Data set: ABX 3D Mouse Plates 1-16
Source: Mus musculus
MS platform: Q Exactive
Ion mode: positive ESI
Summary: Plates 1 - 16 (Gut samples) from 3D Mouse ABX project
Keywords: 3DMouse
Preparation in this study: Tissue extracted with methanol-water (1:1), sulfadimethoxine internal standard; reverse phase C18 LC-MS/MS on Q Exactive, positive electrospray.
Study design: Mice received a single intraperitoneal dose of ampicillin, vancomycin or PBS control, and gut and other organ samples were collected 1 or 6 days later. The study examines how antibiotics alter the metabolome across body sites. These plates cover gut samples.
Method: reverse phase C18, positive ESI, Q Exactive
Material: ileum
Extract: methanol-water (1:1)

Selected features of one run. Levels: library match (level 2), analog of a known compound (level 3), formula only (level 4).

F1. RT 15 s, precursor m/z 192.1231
57.0341,0.036(C3H5O+) 60.0813,0.186(C3H10N+) 62.9822,0.077 73.0287,0.037(C3H5O2+) 84.0809,0.025 85.0286,0.032(C4H5O2+) 102.0915,0.751(C5H12NO+ loss of C3H6O3) 115.0390,0.038(C5H7O3+ loss of C3H11NO) 132.1021,0.024 133.0499,0.044(C5H9O4+ loss of C3H9N) 164.9852,0.041 174.0139,0.076 174.9989,0.034 192.1233,1.000(precursor)
What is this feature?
Composition C8H18NO4+; not identified further.
Structure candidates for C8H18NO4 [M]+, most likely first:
0.10 C[N+](C)(C)CC(O)C(O)C(O)C=O (in silico)
0.05 C[N+](C)(C)CC1OC(O)C(O)C1O (in silico)
0.85 not listed

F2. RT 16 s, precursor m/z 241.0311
74.0063,0.136(C2H4NS+) 74.0240,0.432(C2H4NO2+) 84.0446,0.038 120.0116,0.864(C3H6NO2S+) 122.0272,0.463(C3H8NO2S+) 151.9837,1.000(C3H6NO2S2+ loss of C3H7NO2) 153.9993,0.090(C3H8NO2S2+ loss of C3H5NO2) 166.0022,0.062 177.9993,0.072(C5H8NO2S2+ loss of CH5NO2) 184.0127,0.263 185.0138,0.060 195.0260,0.086(C5H11N2O2S2+ loss of CH2O2) 210.0283,0.022 241.0331,0.239(precursor)
What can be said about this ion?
Level 2: Cystine | C6H12N2O4S2 | [M+H]+ | O=C(O)C(N)CSSCC(N)C(=O)O Regioisomers cannot be ruled out by MS2. Belongs to Carboxylic acids and derivatives.

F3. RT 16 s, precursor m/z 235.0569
60.0449,0.154(C2H6NO+) 70.0655,0.081(C4H8N+) 74.0604,1.000(C3H8NO+) 84.0446,0.111(C4H6NO+) 84.0811,0.217(C5H10N+) 86.0967,0.112(C5H12N+) 100.1123,0.092 102.0915,0.392(C5H12NO+) 118.0862,0.123(C5H12NO2+) 130.0864,0.081 134.0453,0.119 134.1175,0.082 148.0606,0.123 217.0826,0.090
What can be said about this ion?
Composition C6H13KN4NaO2+; not identified further. This ion alone may not settle the call.

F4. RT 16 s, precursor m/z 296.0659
86.0966,0.162(C5H12N+) 104.1071,1.000(C5H14NO+ choline) 105.1104,0.021 236.9928,0.278(C5H11KO6P+ loss of C3H9N) 296.0660,0.236(precursor)
Identity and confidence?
C8H20NO6P, seen as [M+K]+; assigned to Glycero-3-phosphocholine, C[N+](C)(C)CCOP(=O)([O-])OCC(O)CO. Class: Glycerophospholipids.
Structure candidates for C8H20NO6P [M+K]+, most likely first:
0.95 Glycero-3-phosphocholine, C[N+](C)(C)CCOP(=O)([O-])OCC(O)CO
0.05 not listed

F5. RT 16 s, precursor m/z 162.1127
56.0500,0.010 60.0812,0.257(C3H10N+) 84.0445,0.114(C4H6NO+ loss of C3H10O2) 85.0285,0.084(C4H5O2+ loss of C3H11NO) 102.0914,0.089(C5H12NO+ loss of C2H4O2) 103.0390,0.360(C4H7O3+ loss of C3H9N) 116.0706,0.068(C5H10NO2+ loss of C2H6O) 130.0499,0.032 133.0345,0.016 145.0497,0.010 162.1125,1.000(precursor)
What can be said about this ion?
Composition C7H16NO3+; not identified further. Class: Organonitrogen compounds.
